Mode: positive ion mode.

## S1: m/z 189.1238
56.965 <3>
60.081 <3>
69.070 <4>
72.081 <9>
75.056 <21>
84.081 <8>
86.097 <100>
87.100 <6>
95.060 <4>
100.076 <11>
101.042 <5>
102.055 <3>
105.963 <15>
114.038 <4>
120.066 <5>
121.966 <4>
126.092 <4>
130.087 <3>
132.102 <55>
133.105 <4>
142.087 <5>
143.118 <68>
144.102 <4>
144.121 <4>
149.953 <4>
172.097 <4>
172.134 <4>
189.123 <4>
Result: Likely formula C8H16N2O3 ([M+H]+, ion C8H17N2O3+). Class: Carboxylic acids and derivatives. (p = 0.92). Observed at 0.6 min.
Assigned peaks: m/z 72.081 C4H10N+; m/z 75.056 C2H7N2O+; m/z 84.081 C5H10N+; m/z 86.097 C5H12N+; m/z 95.060 C5H7N2+ loss of C3H10O3; m/z 100.076 C5H10NO+ loss of C3H7NO2; m/z 120.066 C4H10NO3+ loss of C4H7N; m/z 126.092 C7H12NO+ loss of CH5NO2; m/z 132.102 C6H14NO2+ loss of C2H3NO; m/z 142.087 C7H12NO2+ loss of CH5NO; m/z 143.118 C7H15N2O+ loss of CH2O2; m/z 144.102 C7H14NO2+ loss of CH3NO; m/z 189.123 precursor
Possible structures for C8H16N2O3 [M+H]+ (probability): Gly-Ile, CCC(C)C(NC(=O)CN)C(=O)O, p=15%; Gly-Leu, CC(C)CC(NC(=O)CN)C(=O)O, p=12%; other, p=73%

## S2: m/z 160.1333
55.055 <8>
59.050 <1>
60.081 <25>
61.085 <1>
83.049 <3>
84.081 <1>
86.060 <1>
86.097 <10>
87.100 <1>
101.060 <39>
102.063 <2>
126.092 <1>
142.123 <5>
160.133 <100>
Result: The ion is C8H18NO2+. (p = 1.00). Observed at 0.3 min.
Assigned peaks: m/z 55.055 C4H7+; m/z 60.081 C3H10N+; m/z 83.049 C5H7O+ loss of C3H11NO; m/z 86.097 C5H12N+ loss of C3H6O2; m/z 101.060 C5H9O2+ loss of C3H9N; m/z 142.123 C8H16NO+ loss of H2O; m/z 160.133 precursor

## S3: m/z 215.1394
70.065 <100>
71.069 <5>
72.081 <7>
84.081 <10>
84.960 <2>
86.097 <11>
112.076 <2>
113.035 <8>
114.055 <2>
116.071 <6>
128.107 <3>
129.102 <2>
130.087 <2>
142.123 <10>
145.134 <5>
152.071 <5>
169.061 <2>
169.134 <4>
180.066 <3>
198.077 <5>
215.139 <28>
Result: Likely formula C10H18N2O3 ([M+H]+, ion C10H19N2O3+). Class: Carboxylic acids and derivatives. (p = 0.82). Observed at 0.4 min.
Assigned peaks: m/z 70.065 C4H8N+; m/z 72.081 C4H10N+; m/z 84.081 C5H10N+; m/z 86.097 C5H12N+; m/z 113.035 C4H5N2O2+; m/z 116.071 C5H10NO2+ loss of C5H9NO; m/z 142.123 C8H16NO+ loss of C2H3NO2; m/z 145.134 C7H17N2O+ loss of C3H2O2; m/z 152.071 C8H10NO2+ loss of C2H9NO; m/z 215.139 precursor

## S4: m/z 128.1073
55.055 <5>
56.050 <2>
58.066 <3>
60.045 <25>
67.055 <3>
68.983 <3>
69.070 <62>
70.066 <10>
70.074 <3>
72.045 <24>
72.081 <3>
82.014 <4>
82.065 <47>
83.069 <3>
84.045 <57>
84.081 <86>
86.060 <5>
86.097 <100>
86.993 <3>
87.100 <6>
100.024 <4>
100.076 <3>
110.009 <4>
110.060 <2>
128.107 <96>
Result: The ion is C7H14NO+. (p = 0.97). Observed at 0.3 min.
Assigned peaks: m/z 55.055 C4H7+ loss of C3H7NO; m/z 60.045 C2H6NO+ loss of C5H8; m/z 69.070 C5H9+ loss of C2H5NO; m/z 70.066 C4H8N+ loss of C3H6O; m/z 72.045 C3H6NO+ loss of C4H8; m/z 82.065 C5H8N+ loss of C2H6O; m/z 84.045 C4H6NO+ loss of C3H8; m/z 84.081 C5H10N+ loss of C2H4O; m/z 86.060 C4H8NO+ loss of C3H6; m/z 86.097 C5H12N+ loss of C2H2O; m/z 128.107 precursor

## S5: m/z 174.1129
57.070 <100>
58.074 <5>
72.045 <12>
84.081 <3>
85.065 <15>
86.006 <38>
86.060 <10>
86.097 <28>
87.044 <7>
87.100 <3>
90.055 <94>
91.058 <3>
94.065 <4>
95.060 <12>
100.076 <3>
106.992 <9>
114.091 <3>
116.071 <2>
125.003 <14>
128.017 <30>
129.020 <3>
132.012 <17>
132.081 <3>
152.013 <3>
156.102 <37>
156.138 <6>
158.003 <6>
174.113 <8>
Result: Likely formula C8H15NO3 ([M+H]+, ion C8H16NO3+). Class: Carboxylic acids and derivatives. (p = 0.93). Observed at 1.3 min.
Assigned peaks: m/z 57.070 C4H9+; m/z 72.045 C3H6NO+; m/z 85.065 C5H9O+ loss of C3H7NO2; m/z 86.060 C4H8NO+ loss of C4H8O2; m/z 86.097 C5H12N+ loss of C3H4O3; m/z 87.044 C4H7O2+ loss of C4H9NO; m/z 90.055 C3H8NO2+ loss of C5H8O; m/z 156.102 C8H14NO2+ loss of H2O; m/z 174.113 precursor
Possible structures for C8H15NO3 [M+H]+ (probability): isovalerylalanine, CC(C)CC(=O)NC(C)C(=O)O, p=12%; 2-(pentanoylamino)propanoic acid, CCCCC(=O)NC(C)C(=O)O (in silico), p=3%; other, p=85%

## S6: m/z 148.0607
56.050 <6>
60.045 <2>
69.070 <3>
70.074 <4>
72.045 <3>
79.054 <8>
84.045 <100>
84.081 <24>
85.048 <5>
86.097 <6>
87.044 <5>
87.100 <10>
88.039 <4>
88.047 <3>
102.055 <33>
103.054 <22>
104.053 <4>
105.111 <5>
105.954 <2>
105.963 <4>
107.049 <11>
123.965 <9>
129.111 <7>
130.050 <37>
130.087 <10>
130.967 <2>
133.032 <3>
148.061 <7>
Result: [M+H]+ of C5H9NO4: glutamic acid, NC(CCC(=O)O)C(=O)O. Class: Carboxylic acids and derivatives. (p = 0.94). Observed at 0.6 min.
Assigned peaks: m/z 56.050 C3H6N+ loss of C2H4O4; m/z 84.045 C4H6NO+ loss of CH2O2 + H2O; m/z 87.044 C4H7O2+ loss of CH3NO2; m/z 102.055 C4H8NO2+ loss of CH2O2; m/z 130.050 C5H8NO3+ loss of H2O; m/z 148.061 precursor
Possible structures for C5H9NO4 [M+H]+ (probability): glutamic acid, NC(CCC(=O)O)C(=O)O, p=94%; other, p=6%

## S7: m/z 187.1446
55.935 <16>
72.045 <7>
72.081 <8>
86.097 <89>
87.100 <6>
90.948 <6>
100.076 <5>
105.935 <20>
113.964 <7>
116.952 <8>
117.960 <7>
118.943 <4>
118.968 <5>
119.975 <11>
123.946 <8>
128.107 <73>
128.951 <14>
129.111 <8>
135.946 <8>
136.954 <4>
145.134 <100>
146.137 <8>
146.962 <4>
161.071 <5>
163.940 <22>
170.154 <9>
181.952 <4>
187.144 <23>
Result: [M+H]+ of C9H18N2O2: N-(5-acetamidopentyl)acetamide, CC(=O)NCCCCCNC(C)=O. Class: Carboxylic acids and derivatives. (p = 0.94). Observed at 0.9 min.
Assigned peaks: m/z 72.045 C3H6NO+; m/z 72.081 C4H10N+; m/z 86.097 C5H12N+; m/z 100.076 C5H10NO+ loss of C4H9NO; m/z 128.107 C7H14NO+ loss of C2H5NO; m/z 145.134 C7H17N2O+ loss of C2H2O; m/z 187.144 precursor
Possible structures for C9H18N2O2 [M+H]+ (probability): N-(5-acetamidopentyl)acetamide, CC(=O)NCCCCCNC(C)=O, p=94%; other, p=6%

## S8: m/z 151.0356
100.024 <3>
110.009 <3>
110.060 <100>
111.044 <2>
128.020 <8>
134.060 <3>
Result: Unknown. Observed at 0.8 min.

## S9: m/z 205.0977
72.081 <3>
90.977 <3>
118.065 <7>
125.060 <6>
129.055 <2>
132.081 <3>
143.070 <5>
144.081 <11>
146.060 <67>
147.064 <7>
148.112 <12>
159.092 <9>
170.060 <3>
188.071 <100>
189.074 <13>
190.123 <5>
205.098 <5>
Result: Neutral formula C11H12N2O2 ([M+H]+); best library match Tryptophan, SMILES NC(Cc1c[nH]c2ccccc12)C(=O)O. The isomer O=C(O)CNCc1c[nH]c2ccccc12 fits about as well. Class: Organoheterocyclic compounds > Indoles and derivatives. Observed at 1.2 min.
Assigned peaks: m/z 118.065 C8H8N+ loss of C3H5NO2; m/z 132.081 C9H10N+ loss of C2H3NO2; m/z 144.081 C10H10N+ loss of CH3NO2; m/z 146.060 C9H8NO+ loss of C2H5NO; m/z 159.092 C10H11N2+ loss of CH2O2; m/z 170.060 C11H8NO+ loss of H2O + NH3; m/z 188.071 C11H10NO2+ loss of NH3; m/z 205.098 precursor

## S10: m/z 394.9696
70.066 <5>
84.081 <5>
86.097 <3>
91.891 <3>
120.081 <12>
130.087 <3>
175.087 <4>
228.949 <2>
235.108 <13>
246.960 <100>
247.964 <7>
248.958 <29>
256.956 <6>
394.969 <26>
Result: No annotation. Observed at 0.9 min.

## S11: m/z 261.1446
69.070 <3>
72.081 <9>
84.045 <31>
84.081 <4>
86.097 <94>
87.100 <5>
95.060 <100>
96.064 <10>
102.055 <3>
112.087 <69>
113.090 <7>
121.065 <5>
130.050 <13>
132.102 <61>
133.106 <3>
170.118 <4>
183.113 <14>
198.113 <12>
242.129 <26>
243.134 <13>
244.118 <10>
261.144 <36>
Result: Likely formula C11H20N2O5 ([M+H]+, ion C11H21N2O5+). Class: Carboxylic acids and derivatives. (p = 0.95). Observed at 1.0 min.
Assigned peaks: m/z 72.081 C4H10N+; m/z 84.045 C4H6NO+; m/z 84.081 C5H10N+; m/z 86.097 C5H12N+; m/z 95.060 C5H7N2+; m/z 121.065 C8H9O+; m/z 130.050 C5H8NO3+; m/z 132.102 C6H14NO2+; m/z 170.118 C9H16NO2+ loss of C2H5NO3; m/z 183.113 C9H15N2O2+ loss of C2H6O3; m/z 198.113 C10H16NO3+ loss of CH5NO2; m/z 244.118 C11H18NO5+ loss of NH3; m/z 261.144 precursor
Possible structures for C11H20N2O5 [M+H]+ (probability): Glu-Leu, CC(C)CC(NC(=O)C(N)CCC(=O)O)C(=O)O, p=11%; other, p=89%

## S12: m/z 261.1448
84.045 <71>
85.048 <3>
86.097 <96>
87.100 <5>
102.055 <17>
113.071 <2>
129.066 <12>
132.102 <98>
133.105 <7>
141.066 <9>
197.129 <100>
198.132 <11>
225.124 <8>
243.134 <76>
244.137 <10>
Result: Likely formula C11H20N2O5 ([M+H]+, ion C11H21N2O5+). Class: Carboxylic acids and derivatives. (p = 0.98). Observed at 0.7 min.
Assigned peaks: m/z 84.045 C4H6NO+; m/z 86.097 C5H12N+; m/z 102.055 C4H8NO2+; m/z 129.066 C5H9N2O2+; m/z 132.102 C6H14NO2+; m/z 141.066 C6H9N2O2+; m/z 197.129 C10H17N2O2+ loss of CH2O2 + H2O; m/z 225.124 C11H17N2O3+ loss of 2 H2O; m/z 243.134 C11H19N2O4+ loss of H2O
Possible structures for C11H20N2O5 [M+H]+ (probability): glutamylisoleucine, CCC(C)C(NC(=O)C(N)CCC(=O)O)C(=O)O, p=43%; Glu-Leu, CC(C)CC(NC(=O)C(N)CCC(=O)O)C(=O)O, p=3%; gamma-Glu-Ile, CCC(C)C(NC(=O)CCC(N)C(=O)O)C(=O)O, p=3%; other, p=51%

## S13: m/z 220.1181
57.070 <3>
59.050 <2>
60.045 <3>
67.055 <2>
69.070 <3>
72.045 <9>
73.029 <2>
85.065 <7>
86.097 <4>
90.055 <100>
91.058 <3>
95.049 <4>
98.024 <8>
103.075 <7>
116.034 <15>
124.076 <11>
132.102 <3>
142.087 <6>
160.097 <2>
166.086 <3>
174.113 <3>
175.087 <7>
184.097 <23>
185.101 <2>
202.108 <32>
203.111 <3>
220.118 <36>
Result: Neutral formula C9H17NO5 ([M+H]+); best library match pantothenic acid, SMILES CC(C)(CO)C(O)C(=O)NCCC(=O)O. Compound class: Organooxygen compounds. Observed at 0.6 min.
Assigned peaks: m/z 57.070 C4H9+; m/z 59.050 C3H7O+; m/z 67.055 C5H7+; m/z 69.070 C5H9+; m/z 72.045 C3H6NO+; m/z 73.029 C3H5O2+; m/z 85.065 C5H9O+; m/z 86.097 C5H12N+; m/z 90.055 C3H8NO2+; m/z 95.049 C6H7O+; m/z 98.024 C4H4NO2+; m/z 103.075 C5H11O2+; m/z 116.034 C4H6NO3+; m/z 124.076 C7H10NO+ loss of C2H8O4; m/z 142.087 C7H12NO2+ loss of C2H6O3; m/z 160.097 C7H14NO3+ loss of C2H4O2; m/z 166.086 C9H12NO2+ loss of 3 H2O; m/z 174.113 C8H16NO3+ loss of CH2O2; m/z 184.097 C9H14NO3+ loss of 2 H2O; m/z 202.108 C9H16NO4+ loss of H2O; m/z 220.118 precursor

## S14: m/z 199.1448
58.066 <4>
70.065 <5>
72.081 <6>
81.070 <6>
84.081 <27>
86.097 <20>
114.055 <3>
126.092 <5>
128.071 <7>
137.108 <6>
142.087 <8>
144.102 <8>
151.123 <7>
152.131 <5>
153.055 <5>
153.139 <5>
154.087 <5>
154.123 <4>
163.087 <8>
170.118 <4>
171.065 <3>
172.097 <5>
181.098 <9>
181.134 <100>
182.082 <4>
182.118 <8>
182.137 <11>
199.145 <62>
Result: The ion is C10H19N2O2+. (p = 0.98). Observed at 0.4 min.
Assigned peaks: m/z 70.065 C4H8N+; m/z 72.081 C4H10N+; m/z 81.070 C6H9+; m/z 84.081 C5H10N+; m/z 86.097 C5H12N+; m/z 126.092 C7H12NO+ loss of C3H7NO; m/z 128.071 C6H10NO2+ loss of C4H9N; m/z 137.108 C8H13N2+ loss of C2H6O2; m/z 142.087 C7H12NO2+ loss of C3H7N; m/z 144.102 C7H14NO2+ loss of C3H5N; m/z 151.123 C9H15N2+ loss of CH4O2; m/z 153.139 C9H17N2+ loss of CH2O2; m/z 154.087 C8H12NO2+ loss of C2H7N; m/z 181.134 C10H17N2O+ loss of H2O; m/z 182.118 C10H16NO2+ loss of NH3; m/z 199.145 precursor

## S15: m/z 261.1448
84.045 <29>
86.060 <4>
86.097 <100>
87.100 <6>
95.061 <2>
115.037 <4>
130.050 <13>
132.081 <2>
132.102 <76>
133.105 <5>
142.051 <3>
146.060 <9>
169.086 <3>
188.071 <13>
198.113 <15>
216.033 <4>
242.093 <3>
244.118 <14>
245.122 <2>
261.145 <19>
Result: [M+H]+ of gamma-Glutamylleucine (C11H20N2O5); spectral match. CC(C)CC(NC(=O)CCC(N)C(=O)O)C(=O)O No standard was run, so an isomer is possible. Compound class: Organic acids and derivatives > Carboxylic acids and derivatives. Observed at 1.2 min.
Assigned peaks: m/z 84.045 C4H6NO+; m/z 86.060 C4H8NO+; m/z 86.097 C5H12N+; m/z 130.050 C5H8NO3+; m/z 132.102 C6H14NO2+; m/z 142.051 C6H8NO3+; m/z 169.086 C9H13O3+ loss of C2H8N2O2; m/z 198.113 C10H16NO3+ loss of CH5NO2; m/z 244.118 C11H18NO5+ loss of NH3; m/z 261.145 precursor

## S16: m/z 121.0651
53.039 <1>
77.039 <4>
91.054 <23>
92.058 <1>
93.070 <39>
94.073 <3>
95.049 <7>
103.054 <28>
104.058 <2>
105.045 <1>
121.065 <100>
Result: The ion is C8H9O+. (p = 1.00). Observed at 0.4 min.
Assigned peaks: m/z 77.039 C6H5+ loss of C2H4O; m/z 91.054 C7H7+ loss of CH2O; m/z 93.070 C7H9+ loss of CO; m/z 95.049 C6H7O+ loss of C2H2; m/z 103.054 C8H7+ loss of H2O; m/z 121.065 precursor

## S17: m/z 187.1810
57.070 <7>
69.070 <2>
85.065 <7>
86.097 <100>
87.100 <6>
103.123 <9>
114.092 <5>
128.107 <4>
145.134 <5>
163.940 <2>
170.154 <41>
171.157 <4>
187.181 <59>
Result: Likely formula C10H22N2O ([M+H]+, ion C10H23N2O+). (p = 0.99). Observed at 1.0 min.
Assigned peaks: m/z 57.070 C4H9+; m/z 85.065 C5H9O+; m/z 86.097 C5H12N+; m/z 103.123 C5H15N2+ loss of C5H8O; m/z 114.092 C6H12NO+ loss of C4H11N; m/z 128.107 C7H14NO+ loss of C3H9N; m/z 145.134 C7H17N2O+ loss of C3H6; m/z 170.154 C10H20NO+ loss of NH3; m/z 187.181 precursor
Possible structures for C10H22N2O [M+H]+ (probability): C5:0 Cadaverine, CCCCC(=O)NCCCCCN (in silico), p=6%; N-(5-aminopentyl)-3-methylbutanamide, CC(C)CC(=O)NCCCCCN (in silico), p=5%; other, p=89%

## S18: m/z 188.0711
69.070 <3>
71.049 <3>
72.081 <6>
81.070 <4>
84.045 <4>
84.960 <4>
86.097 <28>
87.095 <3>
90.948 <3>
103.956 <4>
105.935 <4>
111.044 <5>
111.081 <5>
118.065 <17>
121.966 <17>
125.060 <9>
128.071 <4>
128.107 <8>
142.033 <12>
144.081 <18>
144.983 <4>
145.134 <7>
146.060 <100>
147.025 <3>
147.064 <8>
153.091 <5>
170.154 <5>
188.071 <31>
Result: The ion is C11H10NO2+. May be an in-source fragment. (p = 0.99). Observed at 1.3 min.
Assigned peaks: m/z 111.044 C6H7O2+ loss of C5H3N; m/z 118.065 C8H8N+ loss of C3H2O2; m/z 144.081 C10H10N+ loss of CO2; m/z 146.060 C9H8NO+ loss of C2H2O; m/z 188.071 precursor

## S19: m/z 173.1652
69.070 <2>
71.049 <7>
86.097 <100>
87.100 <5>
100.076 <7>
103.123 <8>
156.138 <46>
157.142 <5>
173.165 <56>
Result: Likely formula C9H20N2O ([M+H]+, ion C9H21N2O+). Class: Carboximidic acids and derivatives. (p = 0.99). Observed at 0.5 min.
Assigned peaks: m/z 71.049 C4H7O+; m/z 86.097 C5H12N+ loss of C4H9NO; m/z 100.076 C5H10NO+ loss of C4H11N; m/z 103.123 C5H15N2+ loss of C4H6O; m/z 156.138 C9H18NO+ loss of NH3; m/z 173.165 precursor
Possible structures for C9H20N2O [M+H]+ (probability): N-(5-aminopentyl)butanamide, CCCC(=O)NCCCCCN (in silico), p=11%; N-(5-aminopentyl)-2-methylpropanamide, CC(C)C(=O)NCCCCCN, p=5%; other, p=84%

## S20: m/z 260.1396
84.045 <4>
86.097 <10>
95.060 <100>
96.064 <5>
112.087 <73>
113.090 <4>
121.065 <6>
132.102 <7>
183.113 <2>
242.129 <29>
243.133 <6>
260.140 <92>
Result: Level 3: related to FA 9:4 amide of histamine, with +O (+15.9949 Da). That gives C14H17N3O2 ([M+H]+). Most simply an extra oxygen (hydroxylated or oxidized form), position undetermined. Treat the relationship as a lead only. Observed at 1.0 min.
Assigned peaks: m/z 84.045 C4H6NO+; m/z 86.097 C5H12N+; m/z 95.060 C5H7N2+; m/z 112.087 C5H10N3+; m/z 121.065 C8H9O+; m/z 132.102 C6H14NO2+; m/z 242.129 C14H16N3O+ loss of H2O; m/z 260.140 precursor

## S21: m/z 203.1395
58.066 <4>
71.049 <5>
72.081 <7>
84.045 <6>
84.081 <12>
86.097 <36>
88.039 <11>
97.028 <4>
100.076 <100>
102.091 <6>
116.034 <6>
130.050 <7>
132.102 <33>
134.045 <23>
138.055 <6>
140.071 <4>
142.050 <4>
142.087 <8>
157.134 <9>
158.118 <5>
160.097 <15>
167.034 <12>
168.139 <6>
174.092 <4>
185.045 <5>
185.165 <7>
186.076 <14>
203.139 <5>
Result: Likely formula C9H18N2O3 ([M+H]+, ion C9H19N2O3+). Class: Carboxylic acids and derivatives. (p = 0.94). Observed at 0.6 min.
Assigned peaks: m/z 58.066 C3H8N+; m/z 71.049 C4H7O+; m/z 72.081 C4H10N+; m/z 84.045 C4H6NO+; m/z 84.081 C5H10N+; m/z 86.097 C5H12N+; m/z 88.039 C3H6NO2+; m/z 100.076 C5H10NO+; m/z 102.091 C5H12NO+; m/z 116.034 C4H6NO3+ loss of C5H13N; m/z 130.050 C5H8NO3+ loss of C4H11N; m/z 132.102 C6H14NO2+ loss of C3H5NO; m/z 142.087 C7H12NO2+ loss of C2H7NO; m/z 157.134 C8H17N2O+ loss of CH2O2; m/z 158.118 C8H16NO2+ loss of CH3NO; m/z 160.097 C7H14NO3+ loss of C2H5N; m/z 203.139 precursor
Possible structures for C9H18N2O3 [M+H]+ (probability): Ala-Leu, CC(C)CC(NC(=O)C(C)N)C(=O)O, p=11%; Ala-Ile, CCC(C)C(NC(=O)C(C)N)C(=O)O, p=8%; other, p=81%

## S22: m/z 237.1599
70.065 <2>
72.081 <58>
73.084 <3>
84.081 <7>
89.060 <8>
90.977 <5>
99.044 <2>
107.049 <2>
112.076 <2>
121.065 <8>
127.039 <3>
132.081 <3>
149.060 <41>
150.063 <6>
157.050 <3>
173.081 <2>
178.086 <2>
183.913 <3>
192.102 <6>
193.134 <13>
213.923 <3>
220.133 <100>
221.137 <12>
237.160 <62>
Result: Likely formula C13H20N2O2 ([M+H]+, ion C13H21N2O2+). (p = 0.95). Observed at 0.9 min.
Assigned peaks: m/z 72.081 C4H10N+; m/z 84.081 C5H10N+; m/z 121.065 C8H9O+; m/z 149.060 C9H9O2+ loss of C4H12N2; m/z 192.102 C11H14NO2+ loss of C2H7N; m/z 193.134 C11H17N2O+ loss of C2H4O; m/z 220.133 C13H18NO2+ loss of NH3; m/z 237.160 precursor
Possible structures for C13H20N2O2 [M+H]+ (probability): N-(4-aminobutyl)-3-(4-hydroxyphenyl)propanimidic acid, NCCCCNC(=O)CCc1ccc(O)cc1, p=25%; NCCCCNC(=O)CCc1cccc(O)c1 (in silico), p=10%; N-(4-aminobutyl)-3-(2-hydroxyphenyl)propanamide, NCCCCNC(=O)CCc1ccccc1O, p=8%; other, p=57%

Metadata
Species: Homo sapiens
MS platform: Q Exactive
Preparation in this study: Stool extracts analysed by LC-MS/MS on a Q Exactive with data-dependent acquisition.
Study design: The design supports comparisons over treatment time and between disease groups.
Clinical group: Crohn's disease
Time: week 2
Material: feces
Data set: Untargeted Metabolomics Samples UCSD
Keywords: untargeted metabolomics, LCMS
